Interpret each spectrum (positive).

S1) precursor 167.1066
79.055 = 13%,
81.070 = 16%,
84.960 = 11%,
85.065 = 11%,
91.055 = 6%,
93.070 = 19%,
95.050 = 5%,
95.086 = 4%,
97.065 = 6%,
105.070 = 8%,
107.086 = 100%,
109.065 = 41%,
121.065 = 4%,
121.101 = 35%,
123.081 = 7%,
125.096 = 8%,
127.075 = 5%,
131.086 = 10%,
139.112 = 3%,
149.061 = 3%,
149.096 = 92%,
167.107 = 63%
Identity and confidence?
The ion is C10H15O2+. Observed at 4.4 min.
Annotated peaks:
- 79.055 C6H7+ (C4H8O2 lost)
- 81.070 C6H9+ (C4H6O2 lost)
- 85.065 C5H9O+ (C5H6O lost)
- 91.055 C7H7+ (C3H8O2 lost)
- 93.070 C7H9+ (C3H6O2 lost)
- 95.050 C6H7O+ (C4H8O lost)
- 97.065 C6H9O+ (C4H6O lost)
- 105.070 C8H9+ (C2H6O2 lost)
- 107.086 C8H11+ (C2H4O2 lost)
- 109.065 C7H9O+ (C3H6O lost)
- 121.065 C8H9O+ (C2H6O lost)
- 121.101 C9H13+ (CH2O2 lost)
- 123.081 C8H11O+ (C2H4O lost)
- 125.096 C8H13O+ (C2H2O lost)
- 127.075 C7H11O2+ (C3H4 lost)
- 131.086 C10H11+ (2 H2O lost)
- 149.096 C10H13O+ (H2O lost)
- 167.107 C10H15O2+ precursor

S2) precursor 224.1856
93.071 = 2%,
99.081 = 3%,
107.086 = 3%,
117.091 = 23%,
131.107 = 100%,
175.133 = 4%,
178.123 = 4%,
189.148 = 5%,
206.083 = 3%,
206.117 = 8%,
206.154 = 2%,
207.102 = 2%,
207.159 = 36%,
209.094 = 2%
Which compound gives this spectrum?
Likely formula C10H22O4 ([M+NH4]+, ion C10H26NO4+). Class: Organooxygen compounds. Observed at 4.5 min.
Annotated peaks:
- 117.091 C6H13O2+
- 131.107 C7H15O2+ (C3H11NO2 lost)
- 175.133 C9H19O3+ (CH7NO lost)
- 207.159 C10H23O4+ (NH3 lost)
Structure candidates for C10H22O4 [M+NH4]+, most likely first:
- COCC(C)OCC(C)OCC(C)O, p=8%
- 3-[3-(3-methoxypropoxy)propoxy]propan-1-ol, COCCCOCCCOCCCO, p=7%
- 1-[1-(2-methoxypropoxy)propan-2-yloxy]propan-2-ol, COC(C)COCC(C)OCC(C)O, p=7%
- 1-[2-(2-methoxypropoxy)propoxy]propan-2-ol, COC(C)COC(C)COCC(C)O, p=3%
- none of these, p=75%

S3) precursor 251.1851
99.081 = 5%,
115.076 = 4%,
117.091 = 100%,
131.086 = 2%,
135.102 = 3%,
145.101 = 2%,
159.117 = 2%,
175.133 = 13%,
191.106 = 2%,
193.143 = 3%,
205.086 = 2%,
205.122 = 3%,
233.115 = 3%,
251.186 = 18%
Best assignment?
The ion is C12H27O5+. Observed at 4.6 min.
Annotated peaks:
- 99.081 C6H11O+
- 117.091 C6H13O2+
- 175.133 C9H19O3+ (C3H8O2 lost)
- 251.186 C12H27O5+ precursor

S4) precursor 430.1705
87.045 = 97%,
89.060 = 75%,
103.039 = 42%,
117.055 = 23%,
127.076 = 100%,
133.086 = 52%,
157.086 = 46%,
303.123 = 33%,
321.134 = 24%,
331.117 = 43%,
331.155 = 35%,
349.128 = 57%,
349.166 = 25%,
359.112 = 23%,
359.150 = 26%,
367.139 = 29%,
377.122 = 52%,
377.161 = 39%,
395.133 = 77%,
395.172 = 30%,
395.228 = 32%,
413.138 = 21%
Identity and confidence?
Likely formula C19H24O10 ([M+NH4]+, ion C19H28NO10+). Observed at 4.6 min.
Annotated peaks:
- 87.045 C4H7O2+
- 89.060 C4H9O2+
- 103.039 C4H7O3+
- 117.055 C5H9O3+
- 127.076 C7H11O2+
- 133.086 C6H13O3+
- 157.086 C8H13O3+
- 303.123 C17H19O5+
- 321.134 C17H21O6+
- 331.117 C18H19O6+ (CH9NO4 lost)
- 349.128 C18H21O7+ (CH7NO3 lost)
- 367.139 C18H23O8+ (CH5NO2 lost)

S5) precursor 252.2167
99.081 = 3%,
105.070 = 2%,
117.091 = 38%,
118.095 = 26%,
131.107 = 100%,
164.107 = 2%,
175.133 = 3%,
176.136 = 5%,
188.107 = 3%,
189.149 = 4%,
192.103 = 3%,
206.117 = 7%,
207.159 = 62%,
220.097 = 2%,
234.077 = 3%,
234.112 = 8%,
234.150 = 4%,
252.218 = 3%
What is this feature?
Likely formula C12H26O4 ([M+NH4]+, ion C12H30NO4+). Class: Organooxygen compounds. Observed at 4.6 min.
Annotated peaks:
- 117.091 C6H13O2+
- 131.107 C7H15O2+
- 207.159 C10H23O4+ (C2H7N lost)
- 252.218 C12H30NO4+ precursor

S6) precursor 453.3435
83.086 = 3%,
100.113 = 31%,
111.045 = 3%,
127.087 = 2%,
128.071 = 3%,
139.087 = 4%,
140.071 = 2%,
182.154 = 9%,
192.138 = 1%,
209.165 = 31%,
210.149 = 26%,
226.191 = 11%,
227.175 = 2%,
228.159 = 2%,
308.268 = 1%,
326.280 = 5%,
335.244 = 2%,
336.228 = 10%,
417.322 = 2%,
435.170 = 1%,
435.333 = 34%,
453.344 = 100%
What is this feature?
The ion is C24H45N4O4+. Class: Lactams. Observed at 4.6 min.
Annotated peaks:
- 83.086 C6H11+
- 100.113 C6H14N+
- 111.045 C6H7O2+
- 127.087 C6H11N2O+
- 128.071 C6H10NO2+
- 139.087 C7H11N2O+
- 140.071 C7H10NO2+
- 182.154 C11H20NO+
- 209.165 C12H21N2O+
- 210.149 C12H20NO2+
- 226.191 C12H24N3O+
- 227.175 C12H23N2O2+
- 228.159 C12H22NO3+
- 326.280 C18H36N3O2+
- 417.322 C24H41N4O2+ (2 H2O lost)
- 435.333 C24H43N4O3+ (H2O lost)
- 453.344 C24H45N4O4+ precursor

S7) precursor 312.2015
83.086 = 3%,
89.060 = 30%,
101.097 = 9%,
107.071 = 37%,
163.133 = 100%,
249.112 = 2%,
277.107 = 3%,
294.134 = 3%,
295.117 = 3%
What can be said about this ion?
Likely formula C13H26O7 ([M+NH4]+, ion C13H30NO7+). Observed at 4.7 min.
Annotated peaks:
- 89.060 C4H9O2+
- 101.097 C6H13O+
- 107.071 C4H11O3+
- 163.133 C8H19O3+
Structure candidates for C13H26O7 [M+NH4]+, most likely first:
- CCCCOCCOCCOC1OCC(O)C(O)C1O (in silico), p=11%
- none of these, p=89%

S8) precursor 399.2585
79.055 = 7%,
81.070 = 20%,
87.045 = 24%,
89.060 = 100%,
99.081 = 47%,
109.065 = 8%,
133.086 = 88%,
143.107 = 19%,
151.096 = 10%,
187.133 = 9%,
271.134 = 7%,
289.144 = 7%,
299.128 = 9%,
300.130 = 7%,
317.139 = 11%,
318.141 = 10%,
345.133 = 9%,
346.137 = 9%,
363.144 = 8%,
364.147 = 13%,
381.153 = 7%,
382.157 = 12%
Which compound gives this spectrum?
Likely formula C18H38O9 ([M+H]+, ion C18H39O9+). Observed at 4.7 min.
Annotated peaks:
- 79.055 C6H7+
- 81.070 C6H9+
- 87.045 C4H7O2+
- 89.060 C4H9O2+
- 99.081 C6H11O+
- 109.065 C7H9O+
- 133.086 C6H13O3+
- 143.107 C8H15O2+
- 151.096 C6H15O4+
- 187.133 C10H19O3+

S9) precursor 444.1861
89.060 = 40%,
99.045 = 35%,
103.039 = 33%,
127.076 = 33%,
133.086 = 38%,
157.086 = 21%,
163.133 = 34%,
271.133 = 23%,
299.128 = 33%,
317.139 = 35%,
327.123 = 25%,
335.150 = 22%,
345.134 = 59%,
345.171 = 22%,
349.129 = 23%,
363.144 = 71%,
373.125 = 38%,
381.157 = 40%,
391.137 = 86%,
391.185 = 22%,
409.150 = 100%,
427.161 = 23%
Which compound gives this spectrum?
The ion is C20H30NO10+. Observed at 4.7 min.
Annotated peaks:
- 89.060 C4H9O2+
- 99.045 C5H7O2+
- 103.039 C4H7O3+
- 127.076 C7H11O2+
- 133.086 C6H13O3+
- 157.086 C8H13O3+
- 163.133 C8H19O3+
- 271.133 C17H19O3+
- 299.128 C18H19O4+
- 317.139 C18H21O5+
- 327.123 C19H19O5+
- 335.150 C18H23O6+
- 345.134 C19H21O6+ (CH9NO4 lost)
- 349.129 C18H21O7+ (C2H9NO3 lost)
- 363.144 C19H23O7+ (CH7NO3 lost)
- 381.157 C19H25O8+ (CH5NO2 lost)
- 391.185 C17H29NO9+•
- 409.150 C20H25O9+ (H2O + NH3 lost)
- 427.161 C20H27O10+ (NH3 lost)

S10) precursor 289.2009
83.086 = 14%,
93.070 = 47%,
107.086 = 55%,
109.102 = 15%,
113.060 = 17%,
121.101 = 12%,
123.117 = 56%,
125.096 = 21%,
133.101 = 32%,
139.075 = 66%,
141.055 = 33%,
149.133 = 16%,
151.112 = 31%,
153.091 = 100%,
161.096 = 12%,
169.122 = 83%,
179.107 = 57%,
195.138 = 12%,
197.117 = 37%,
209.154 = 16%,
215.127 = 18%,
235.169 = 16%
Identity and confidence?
The ion is C15H29O5+. Observed at 4.7 min.
Annotated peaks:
- 83.086 C6H11+
- 93.070 C7H9+
- 107.086 C8H11+
- 109.102 C8H13+
- 113.060 C6H9O2+
- 121.101 C9H13+
- 123.117 C9H15+
- 125.096 C8H13O+
- 133.101 C10H13+
- 139.075 C8H11O2+
- 141.055 C7H9O3+
- 149.133 C11H17+
- 151.112 C10H15O+
- 153.091 C9H13O2+
- 169.122 C10H17O2+
- 195.138 C12H19O2+ (C3H10O3 lost)
- 209.154 C13H21O2+ (C2H8O3 lost)
- 235.169 C15H23O2+ (3 H2O lost)

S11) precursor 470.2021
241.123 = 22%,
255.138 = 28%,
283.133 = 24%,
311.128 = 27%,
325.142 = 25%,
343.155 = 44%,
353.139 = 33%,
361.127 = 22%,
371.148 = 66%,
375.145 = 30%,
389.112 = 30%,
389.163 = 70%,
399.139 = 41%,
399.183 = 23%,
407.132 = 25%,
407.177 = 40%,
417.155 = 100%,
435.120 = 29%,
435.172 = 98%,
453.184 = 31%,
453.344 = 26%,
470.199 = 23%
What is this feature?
Likely formula C22H28O10 ([M+NH4]+, ion C22H32NO10+). Observed at 4.7 min.
Annotated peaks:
- 241.123 C16H17O2+
- 255.138 C17H19O2+
- 311.128 C19H19O4+
- 343.155 C20H23O5+
- 353.139 C21H21O5+
- 375.145 C20H23O7+ (C2H9NO3 lost)
- 417.155 C22H25O8+ (2 H2O + NH3 lost)
- 470.199 C22H32NO10+ precursor

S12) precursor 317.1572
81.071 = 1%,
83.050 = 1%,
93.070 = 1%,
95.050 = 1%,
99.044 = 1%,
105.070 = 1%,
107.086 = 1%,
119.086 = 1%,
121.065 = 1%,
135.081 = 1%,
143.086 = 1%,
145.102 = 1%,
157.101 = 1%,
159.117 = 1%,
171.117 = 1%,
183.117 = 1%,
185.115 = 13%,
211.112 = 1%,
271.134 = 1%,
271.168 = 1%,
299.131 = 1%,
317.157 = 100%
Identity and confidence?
The ion is C13H26NaO7+. This ion alone may not settle the call. Observed at 4.8 min.
Annotated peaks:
- 81.071 C6H9+
- 83.050 C5H7O+
- 93.070 C7H9+
- 95.050 C6H7O+
- 99.044 C5H7O2+
- 105.070 C8H9+
- 107.086 C8H11+
- 119.086 C9H11+
- 121.065 C8H9O+
- 135.081 C9H11O+
- 143.086 C11H11+
- 145.102 C11H13+
- 157.101 C12H13+
- 159.117 C12H15+
- 171.117 C13H15+
- 185.115 C8H18NaO3+
- 317.157 C13H26NaO7+ precursor

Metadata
Source given for the study: environmental samples
MS platform: Q Exactive
Preparation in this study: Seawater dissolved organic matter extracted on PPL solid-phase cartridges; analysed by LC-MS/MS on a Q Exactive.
Setting: coastal survey (SMART)
Extract: PPL solid phase extraction
Material: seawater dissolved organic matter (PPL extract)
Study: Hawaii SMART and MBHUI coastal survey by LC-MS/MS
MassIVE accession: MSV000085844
